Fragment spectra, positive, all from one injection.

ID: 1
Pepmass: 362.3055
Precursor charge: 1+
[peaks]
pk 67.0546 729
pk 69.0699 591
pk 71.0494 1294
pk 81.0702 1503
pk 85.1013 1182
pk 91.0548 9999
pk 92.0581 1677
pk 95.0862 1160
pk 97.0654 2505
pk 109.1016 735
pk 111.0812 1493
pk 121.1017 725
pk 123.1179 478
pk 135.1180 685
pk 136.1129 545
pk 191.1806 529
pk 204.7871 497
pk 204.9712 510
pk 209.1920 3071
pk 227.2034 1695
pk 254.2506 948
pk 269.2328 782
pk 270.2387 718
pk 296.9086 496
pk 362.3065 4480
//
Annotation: The ion is C23H40NO2+. RT = 449 s.
Assigned peaks: 362.3065: precursor | 136.1129: C9H14N+ | 121.1017: C9H13+ | 111.0812: C7H11O+ | 109.1016: C8H13+ | 97.0654: C6H9O+ | 95.0862: C7H11+ | 91.0548: C7H7+ | 85.1013: C6H13+ | 81.0702: C6H9+ | 71.0494: C4H7O+ | 69.0699: C5H9+ | 67.0546: C5H7+

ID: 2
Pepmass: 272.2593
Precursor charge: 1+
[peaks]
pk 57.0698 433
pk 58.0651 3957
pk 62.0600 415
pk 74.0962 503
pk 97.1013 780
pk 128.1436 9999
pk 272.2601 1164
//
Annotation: C16H34NO2+; most likely C16H33NO2 as [M+H]+. No structure assigned. RT = 451 s.
Assigned peaks: 272.2601: precursor | 128.1436: C8H18N+ | 97.1013: C7H13+ | 74.0962: C4H12N+ | 62.0600: C2H8NO+ | 58.0651: C3H8N+ | 57.0698: C4H9+

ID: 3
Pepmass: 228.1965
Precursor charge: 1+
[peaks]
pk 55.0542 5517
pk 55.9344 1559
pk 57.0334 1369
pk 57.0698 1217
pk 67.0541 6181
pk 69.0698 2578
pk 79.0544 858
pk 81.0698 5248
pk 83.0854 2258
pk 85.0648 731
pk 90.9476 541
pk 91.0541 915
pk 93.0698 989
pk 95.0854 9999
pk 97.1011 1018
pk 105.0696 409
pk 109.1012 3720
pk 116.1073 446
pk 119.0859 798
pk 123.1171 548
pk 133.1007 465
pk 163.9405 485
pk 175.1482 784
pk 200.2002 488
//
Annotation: The ion is C13H26NO2+. RT = 470 s.
Assigned peaks: 200.2002: C12H26NO+ (CO lost) | 175.1482: C13H19+ (2 H2O + NH3 lost) | 133.1007: C10H13+ (C3H13NO2 lost) | 123.1171: C9H15+ | 119.0859: C9H11+ | 116.1073: C6H14NO+ | 109.1012: C8H13+ | 105.0696: C8H9+ | 97.1011: C7H13+ | 95.0854: C7H11+ | 93.0698: C7H9+ | 91.0541: C7H7+ | 85.0648: C5H9O+ | 83.0854: C6H11+ | 81.0698: C6H9+ | 79.0544: C6H7+ | 69.0698: C5H9+ | 67.0541: C5H7+ | 57.0698: C4H9+ | 57.0334: C3H5O+ | 55.0542: C4H7+

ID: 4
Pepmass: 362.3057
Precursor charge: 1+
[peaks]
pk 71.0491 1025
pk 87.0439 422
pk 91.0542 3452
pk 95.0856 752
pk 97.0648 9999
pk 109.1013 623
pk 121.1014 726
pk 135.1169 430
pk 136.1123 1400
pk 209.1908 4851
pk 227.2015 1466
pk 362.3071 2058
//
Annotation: The ion is C23H40NO2+. Class: Benzene and substituted derivatives. RT = 476 s.
Assigned peaks: 362.3071: precursor | 227.2015: C14H27O2+ | 209.1908: C14H25O+ | 136.1123: C9H14N+ | 135.1169: C10H15+ | 121.1014: C9H13+ | 109.1013: C8H13+ | 97.0648: C6H9O+ | 95.0856: C7H11+ | 91.0542: C7H7+ | 87.0439: C4H7O2+ | 71.0491: C4H7O+

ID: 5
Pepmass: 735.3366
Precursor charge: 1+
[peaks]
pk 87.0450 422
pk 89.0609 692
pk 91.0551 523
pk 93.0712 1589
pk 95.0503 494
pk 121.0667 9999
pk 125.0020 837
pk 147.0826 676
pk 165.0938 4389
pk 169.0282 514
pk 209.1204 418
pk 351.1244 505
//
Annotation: Unknown. RT = 488 s

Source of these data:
Species: Escherichia coli
Acquired on: Orbitrap ID-X
Preparation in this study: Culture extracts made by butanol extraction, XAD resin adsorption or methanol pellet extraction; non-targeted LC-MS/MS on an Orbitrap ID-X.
Extract: butanol
Method: Orbitrap ID-X LC-MS/MS
Genotype: empty vector control
Title: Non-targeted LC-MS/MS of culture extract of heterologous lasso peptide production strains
